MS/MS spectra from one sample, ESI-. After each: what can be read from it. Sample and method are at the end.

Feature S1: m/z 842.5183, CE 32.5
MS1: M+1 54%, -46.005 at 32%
'65.9290','60'
'78.9575','648'
'127.0755','70' [C7H11O2-]
'152.9947','630' [C3H6O5P-]
'228.2902','77'
'281.2474','98' [C18H33O2-]
'283.2642','999' [C18H35O2-]
'376.2101','75' [C14H35NO8P-]
'381.9718','77'
'419.2569','185' [C21H40O6P-]
'460.4247','77'
'755.4825','227'
'799.2499','91'
-> The ion is C44H77NO12P-. Retention time: 2.6 min.

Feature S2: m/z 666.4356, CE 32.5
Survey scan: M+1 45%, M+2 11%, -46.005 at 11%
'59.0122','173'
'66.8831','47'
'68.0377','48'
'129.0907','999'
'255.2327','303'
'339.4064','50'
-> Unassigned. Retention time: 2.7 min.

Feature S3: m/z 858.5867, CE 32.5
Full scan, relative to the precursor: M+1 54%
'64.0028','50'
'78.9575','169'
'149.0294','58'
'168.0414','63'
'181.9885','54'
'195.1388','224' [C12H19O2-]
'224.0689','74' [C7H15NO5P-]
'277.2172','187' [C18H29O2-]
'279.2325','184' [C18H31O2-]
'281.2483','993' [C18H33O2-]
'283.2648','136' [C18H35O2-]
'295.2279','999' [C18H31O3-]
'297.2436','106' [C18H33O3-]
'335.2226','66' [C20H31O4-]
'506.3190','66'
'749.6182','66'
'794.8164','75'
-> Likely formula C44H82NO9P ([M+CH3COO]-, ion C46H85NO11P-). Retention time: 2.8 min.

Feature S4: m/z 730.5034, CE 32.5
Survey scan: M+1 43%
'78.9574','69'
'140.0107','84' [C2H7NO4P-]
'165.0396','83' [C5H9O6-]
'195.1383','252' [C12H19O2-]
'196.0384','55' [C5H11NO5P-]
'253.2163','58' [C16H29O2-]
'255.2331','739' [C16H31O2-]
'277.2168','190' [C18H29O2-]
'281.2489','71' [C18H33O2-]
'282.3040','51'
'295.2276','999' [C18H31O3-]
'372.9048','60'
'659.8734','50'
-> [M-H]- of PE 34:2;O, C39H74NO9P. Retention time: 2.9 min.

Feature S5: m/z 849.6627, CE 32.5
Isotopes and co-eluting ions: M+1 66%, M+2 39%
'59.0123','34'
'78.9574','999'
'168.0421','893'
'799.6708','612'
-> No confident match or formula. Retention time: 3.5 min.

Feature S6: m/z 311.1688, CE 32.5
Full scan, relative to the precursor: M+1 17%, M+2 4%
'183.0111','100' [C8H7O3S-]
'184.0195','9'
'311.1686','999' [precursor]
-> Likely formula C17H28O3S ([M-H]-, ion C17H27O3S-). Retention time: 3.7 min.
Candidates for C17H28O3S [M-H]-, with the chance of each: 13% 4-undecan-3-ylbenzenesulfonic acid, CCCCCCCCC(CC)c1ccc(S(=O)(=O)O)cc1; 11% 4-undecan-6-ylbenzenesulfonic acid, CCCCCC(CCCCC)c1ccc(S(=O)(=O)O)cc1; 7% C11-LAS, CCCCCCC(CCCC)c1ccc(S(=O)(=O)O)cc1; 7% 4-undecan-2-ylbenzenesulfonic acid, CCCCCCCCCC(C)c1ccc(S(=O)(=O)O)cc1; 62% not listed

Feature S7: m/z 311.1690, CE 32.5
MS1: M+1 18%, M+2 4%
'183.0112','106' [C8H7O3S-]
'184.0193','10'
'311.1687','999' [precursor]
-> Likely formula C17H28O3S ([M-H]-, ion C17H27O3S-). Likely class: Benzene and substituted derivatives. Retention time: 3.8 min.
Candidates for C17H28O3S [M-H]-, with the chance of each: 13% 4-undecan-3-ylbenzenesulfonic acid, CCCCCCCCC(CC)c1ccc(S(=O)(=O)O)cc1; 11% 4-undecan-6-ylbenzenesulfonic acid, CCCCCC(CCCCC)c1ccc(S(=O)(=O)O)cc1; 7% C11-LAS, CCCCCCC(CCCC)c1ccc(S(=O)(=O)O)cc1; 7% 4-undecan-2-ylbenzenesulfonic acid, CCCCCCCCCC(C)c1ccc(S(=O)(=O)O)cc1; 62% not listed

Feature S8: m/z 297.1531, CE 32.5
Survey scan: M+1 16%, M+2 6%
'150.1930','6'
'183.0111','101' [C8H7O3S-]
'184.0189','18' [C8H8O3S-•]
'197.0270','8' [C9H9O3S-]
'297.1529','999' [precursor]
-> Likely formula C16H26O3S ([M-H]-, ion C16H25O3S-). Retention time: 3.8 min.
Candidates for C16H26O3S [M-H]-, with the chance of each: 19% 4-decan-3-ylbenzenesulfonic acid, CCCCCCCC(CC)c1ccc(S(=O)(=O)O)cc1; 7% 4-decan-2-ylbenzenesulfonic acid, CCCCCCCCC(C)c1ccc(S(=O)(=O)O)cc1; 5% 4-decylbenzenesulfonic acid, CCCCCCCCCCc1ccc(S(=O)(=O)O)cc1; 4% 4-decan-5-ylbenzenesulfonic acid, CCCCCC(CCCC)c1ccc(S(=O)(=O)O)cc1; 4% C10-LAS, CCCCCCC(CCC)c1ccc(S(=O)(=O)O)cc1; 61% not listed

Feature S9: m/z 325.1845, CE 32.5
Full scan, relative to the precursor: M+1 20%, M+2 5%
'170.0027','5'
'183.0112','109' [C8H7O3S-]
'184.0188','10'
'197.0271','6' [C9H9O3S-]
'198.0347','7'
'325.1842','999' [precursor]
-> Likely formula C18H30O3S ([M-H]-, ion C18H29O3S-). Retention time: 3.8 min.
Candidates for C18H30O3S [M-H]-, with the chance of each: 15% 4-dodecan-3-ylbenzenesulfonic acid, CCCCCCCCCC(CC)c1ccc(S(=O)(=O)O)cc1; 12% 4-dodecan-6-ylbenzenesulfonic acid, CCCCCCC(CCCCC)c1ccc(S(=O)(=O)O)cc1; 6% 4-dodecan-2-ylbenzenesulfonic acid, CCCCCCCCCCC(C)c1ccc(S(=O)(=O)O)cc1; 5% Dodecylbenzenesulfonic acid, CCCCCCCCCCCCc1ccc(S(=O)(=O)O)cc1; 62% not listed

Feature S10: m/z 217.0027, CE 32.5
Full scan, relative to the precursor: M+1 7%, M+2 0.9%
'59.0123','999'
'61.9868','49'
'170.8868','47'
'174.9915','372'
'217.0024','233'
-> Not annotated. Retention time: 3.9 min.

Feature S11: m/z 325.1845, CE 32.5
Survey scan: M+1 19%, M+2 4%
'183.0111','106' [C8H7O3S-]
'184.0188','8'
'197.0268','6' [C9H9O3S-]
'325.1842','999' [precursor]
-> Likely formula C18H30O3S ([M-H]-, ion C18H29O3S-). Retention time: 4.0 min.
Candidates for C18H30O3S [M-H]-, with the chance of each: 15% 4-dodecan-3-ylbenzenesulfonic acid, CCCCCCCCCC(CC)c1ccc(S(=O)(=O)O)cc1; 12% 4-dodecan-6-ylbenzenesulfonic acid, CCCCCCC(CCCCC)c1ccc(S(=O)(=O)O)cc1; 6% 4-dodecan-2-ylbenzenesulfonic acid, CCCCCCCCCCC(C)c1ccc(S(=O)(=O)O)cc1; 5% Dodecylbenzenesulfonic acid, CCCCCCCCCCCCc1ccc(S(=O)(=O)O)cc1; 62% not listed

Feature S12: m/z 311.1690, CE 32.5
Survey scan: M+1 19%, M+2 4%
'183.0112','116' [C8H7O3S-]
'184.0182','11'
'311.1687','999' [precursor]
-> Likely formula C17H28O3S ([M-H]-, ion C17H27O3S-). Likely class: Benzene and substituted derivatives. Retention time: 4.1 min.
Candidates for C17H28O3S [M-H]-, with the chance of each: 13% 4-undecan-3-ylbenzenesulfonic acid, CCCCCCCCC(CC)c1ccc(S(=O)(=O)O)cc1; 11% 4-undecan-6-ylbenzenesulfonic acid, CCCCCC(CCCCC)c1ccc(S(=O)(=O)O)cc1; 7% C11-LAS, CCCCCCC(CCCC)c1ccc(S(=O)(=O)O)cc1; 7% 4-undecan-2-ylbenzenesulfonic acid, CCCCCCCCCC(C)c1ccc(S(=O)(=O)O)cc1; 62% not listed

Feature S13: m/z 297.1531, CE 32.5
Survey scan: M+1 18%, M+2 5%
'102.0749','5'
'183.0110','96' [C8H7O3S-]
'184.0193','21' [C8H8O3S-•]
'197.0261','6'
'289.1034','7'
'297.1529','999' [precursor]
-> Likely formula C16H26O3S ([M-H]-, ion C16H25O3S-). Retention time: 4.1 min.
Candidates for C16H26O3S [M-H]-, with the chance of each: 19% 4-decan-3-ylbenzenesulfonic acid, CCCCCCCC(CC)c1ccc(S(=O)(=O)O)cc1; 7% 4-decan-2-ylbenzenesulfonic acid, CCCCCCCCC(C)c1ccc(S(=O)(=O)O)cc1; 5% 4-decylbenzenesulfonic acid, CCCCCCCCCCc1ccc(S(=O)(=O)O)cc1; 4% 4-decan-5-ylbenzenesulfonic acid, CCCCCC(CCCC)c1ccc(S(=O)(=O)O)cc1; 4% C10-LAS, CCCCCCC(CCC)c1ccc(S(=O)(=O)O)cc1; 61% not listed

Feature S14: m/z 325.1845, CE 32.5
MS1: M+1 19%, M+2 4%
'183.0111','99' [C8H7O3S-]
'184.0192','9'
'197.0275','6' [C9H9O3S-]
'325.1841','999' [precursor]
-> Likely formula C18H30O3S ([M-H]-, ion C18H29O3S-). Retention time: 4.1 min.
Candidates for C18H30O3S [M-H]-, with the chance of each: 15% 4-dodecan-3-ylbenzenesulfonic acid, CCCCCCCCCC(CC)c1ccc(S(=O)(=O)O)cc1; 12% 4-dodecan-6-ylbenzenesulfonic acid, CCCCCCC(CCCCC)c1ccc(S(=O)(=O)O)cc1; 6% 4-dodecan-2-ylbenzenesulfonic acid, CCCCCCCCCCC(C)c1ccc(S(=O)(=O)O)cc1; 5% Dodecylbenzenesulfonic acid, CCCCCCCCCCCCc1ccc(S(=O)(=O)O)cc1; 62% not listed

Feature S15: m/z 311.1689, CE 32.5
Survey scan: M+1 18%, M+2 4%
'183.0111','115' [C8H7O3S-]
'184.0187','13' [C8H8O3S-•]
'197.0274','9' [C9H9O3S-]
'311.1686','999' [precursor]
-> Likely formula C17H28O3S ([M-H]-, ion C17H27O3S-). Likely class: Benzene and substituted derivatives. Retention time: 4.2 min.
Candidates for C17H28O3S [M-H]-, with the chance of each: 13% 4-undecan-3-ylbenzenesulfonic acid, CCCCCCCCC(CC)c1ccc(S(=O)(=O)O)cc1; 11% 4-undecan-6-ylbenzenesulfonic acid, CCCCCC(CCCCC)c1ccc(S(=O)(=O)O)cc1; 7% C11-LAS, CCCCCCC(CCCC)c1ccc(S(=O)(=O)O)cc1; 7% 4-undecan-2-ylbenzenesulfonic acid, CCCCCCCCCC(C)c1ccc(S(=O)(=O)O)cc1; 62% not listed

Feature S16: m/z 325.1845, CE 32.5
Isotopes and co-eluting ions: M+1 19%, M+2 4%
'183.0111','102' [C8H7O3S-]
'184.0191','8'
'197.0271','6' [C9H9O3S-]
'325.1842','999' [precursor]
-> Likely formula C18H30O3S ([M-H]-, ion C18H29O3S-). Retention time: 4.2 min.
Candidates for C18H30O3S [M-H]-, with the chance of each: 15% 4-dodecan-3-ylbenzenesulfonic acid, CCCCCCCCCC(CC)c1ccc(S(=O)(=O)O)cc1; 12% 4-dodecan-6-ylbenzenesulfonic acid, CCCCCCC(CCCCC)c1ccc(S(=O)(=O)O)cc1; 6% 4-dodecan-2-ylbenzenesulfonic acid, CCCCCCCCCCC(C)c1ccc(S(=O)(=O)O)cc1; 5% Dodecylbenzenesulfonic acid, CCCCCCCCCCCCc1ccc(S(=O)(=O)O)cc1; 62% not listed

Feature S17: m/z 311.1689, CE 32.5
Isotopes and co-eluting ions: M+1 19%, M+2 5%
'183.0112','109' [C8H7O3S-]
'184.0196','11'
'197.0270','7' [C9H9O3S-]
'311.1687','999' [precursor]
-> Likely formula C17H28O3S ([M-H]-, ion C17H27O3S-). Retention time: 4.4 min.
Candidates for C17H28O3S [M-H]-, with the chance of each: 13% 4-undecan-3-ylbenzenesulfonic acid, CCCCCCCCC(CC)c1ccc(S(=O)(=O)O)cc1; 11% 4-undecan-6-ylbenzenesulfonic acid, CCCCCC(CCCCC)c1ccc(S(=O)(=O)O)cc1; 7% C11-LAS, CCCCCCC(CCCC)c1ccc(S(=O)(=O)O)cc1; 7% 4-undecan-2-ylbenzenesulfonic acid, CCCCCCCCCC(C)c1ccc(S(=O)(=O)O)cc1; 62% not listed

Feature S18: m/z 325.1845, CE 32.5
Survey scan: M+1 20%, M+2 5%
'183.0111','104' [C8H7O3S-]
'184.0188','9'
'197.0268','9' [C9H9O3S-]
'325.1841','999' [precursor]
-> Likely formula C18H30O3S ([M-H]-, ion C18H29O3S-). Retention time: 4.4 min.
Candidates for C18H30O3S [M-H]-, with the chance of each: 15% 4-dodecan-3-ylbenzenesulfonic acid, CCCCCCCCCC(CC)c1ccc(S(=O)(=O)O)cc1; 12% 4-dodecan-6-ylbenzenesulfonic acid, CCCCCCC(CCCCC)c1ccc(S(=O)(=O)O)cc1; 6% 4-dodecan-2-ylbenzenesulfonic acid, CCCCCCCCCCC(C)c1ccc(S(=O)(=O)O)cc1; 5% Dodecylbenzenesulfonic acid, CCCCCCCCCCCCc1ccc(S(=O)(=O)O)cc1; 62% not listed

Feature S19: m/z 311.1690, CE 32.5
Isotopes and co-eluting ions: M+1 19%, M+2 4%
'170.0030','5'
'183.0111','111' [C8H7O3S-]
'184.0193','11'
'197.0268','5' [C9H9O3S-]
'311.1687','999' [precursor]
-> Likely formula C17H28O3S ([M-H]-, ion C17H27O3S-). Likely class: Benzene and substituted derivatives. Retention time: 4.5 min.
Candidates for C17H28O3S [M-H]-, with the chance of each: 13% 4-undecan-3-ylbenzenesulfonic acid, CCCCCCCCC(CC)c1ccc(S(=O)(=O)O)cc1; 11% 4-undecan-6-ylbenzenesulfonic acid, CCCCCC(CCCCC)c1ccc(S(=O)(=O)O)cc1; 7% C11-LAS, CCCCCCC(CCCC)c1ccc(S(=O)(=O)O)cc1; 7% 4-undecan-2-ylbenzenesulfonic acid, CCCCCCCCCC(C)c1ccc(S(=O)(=O)O)cc1; 62% not listed

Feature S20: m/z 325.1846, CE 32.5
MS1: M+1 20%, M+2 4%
'170.0032','6'
'183.0112','96' [C8H7O3S-]
'184.0193','10'
'325.1842','999' [precursor]
-> Likely formula C18H30O3S ([M-H]-, ion C18H29O3S-). Retention time: 4.5 min.
Candidates for C18H30O3S [M-H]-, with the chance of each: 24% 4-dodecan-6-ylbenzenesulfonic acid, CCCCCCC(CCCCC)c1ccc(S(=O)(=O)O)cc1; 13% 4-dodecan-3-ylbenzenesulfonic acid, CCCCCCCCCC(CC)c1ccc(S(=O)(=O)O)cc1; 11% 4-dodecan-5-ylbenzenesulfonic acid, CCCCCCCC(CCCC)c1ccc(S(=O)(=O)O)cc1; 5% Dodecylbenzenesulfonic acid, CCCCCCCCCCCCc1ccc(S(=O)(=O)O)cc1; 4% 4-dodecan-4-ylbenzenesulfonic acid, CCCCCCCCC(CCC)c1ccc(S(=O)(=O)O)cc1; 43% not listed

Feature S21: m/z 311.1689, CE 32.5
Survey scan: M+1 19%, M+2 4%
'183.0111','119' [C8H7O3S-]
'184.0193','12'
'197.0272','6' [C9H9O3S-]
'311.1687','999' [precursor]
-> Likely formula C17H28O3S ([M-H]-, ion C17H27O3S-). Retention time: 4.6 min.
Candidates for C17H28O3S [M-H]-, with the chance of each: 13% 4-undecan-3-ylbenzenesulfonic acid, CCCCCCCCC(CC)c1ccc(S(=O)(=O)O)cc1; 11% 4-undecan-6-ylbenzenesulfonic acid, CCCCCC(CCCCC)c1ccc(S(=O)(=O)O)cc1; 7% C11-LAS, CCCCCCC(CCCC)c1ccc(S(=O)(=O)O)cc1; 7% 4-undecan-2-ylbenzenesulfonic acid, CCCCCCCCCC(C)c1ccc(S(=O)(=O)O)cc1; 62% not listed

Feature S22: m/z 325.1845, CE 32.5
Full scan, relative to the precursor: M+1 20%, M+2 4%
'183.0112','103' [C8H7O3S-]
'184.0192','9'
'325.1842','999' [precursor]
-> Likely formula C18H30O3S ([M-H]-, ion C18H29O3S-). Likely class: Benzene and substituted derivatives. Retention time: 4.6 min.
Candidates for C18H30O3S [M-H]-, with the chance of each: 15% 4-dodecan-3-ylbenzenesulfonic acid, CCCCCCCCCC(CC)c1ccc(S(=O)(=O)O)cc1; 12% 4-dodecan-6-ylbenzenesulfonic acid, CCCCCCC(CCCCC)c1ccc(S(=O)(=O)O)cc1; 6% 4-dodecan-2-ylbenzenesulfonic acid, CCCCCCCCCCC(C)c1ccc(S(=O)(=O)O)cc1; 5% Dodecylbenzenesulfonic acid, CCCCCCCCCCCCc1ccc(S(=O)(=O)O)cc1; 62% not listed

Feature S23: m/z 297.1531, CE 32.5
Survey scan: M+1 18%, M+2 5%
'183.0112','94' [C8H7O3S-]
'184.0191','11' [C8H8O3S-•]
'297.1529','999' [precursor]
-> Likely formula C16H26O3S ([M-H]-, ion C16H25O3S-). Retention time: 4.7 min.
Candidates for C16H26O3S [M-H]-, with the chance of each: 19% 4-decan-3-ylbenzenesulfonic acid, CCCCCCCC(CC)c1ccc(S(=O)(=O)O)cc1; 7% 4-decan-2-ylbenzenesulfonic acid, CCCCCCCCC(C)c1ccc(S(=O)(=O)O)cc1; 5% 4-decylbenzenesulfonic acid, CCCCCCCCCCc1ccc(S(=O)(=O)O)cc1; 4% 4-decan-5-ylbenzenesulfonic acid, CCCCCC(CCCC)c1ccc(S(=O)(=O)O)cc1; 4% C10-LAS, CCCCCCC(CCC)c1ccc(S(=O)(=O)O)cc1; 61% not listed

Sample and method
Sample origin: Homo sapiens
Instrument: Thermo Q Exactive Orbitrap
Run details: material: whole blood; extract: methanol; clinical group: healthy control; method: reversed-phase C18, negative mode; sample source: Whole blood; chromatography: Reversed phase; Phenomenex Kinetex C18 (30 x 2.1mm,1.7um)
Study: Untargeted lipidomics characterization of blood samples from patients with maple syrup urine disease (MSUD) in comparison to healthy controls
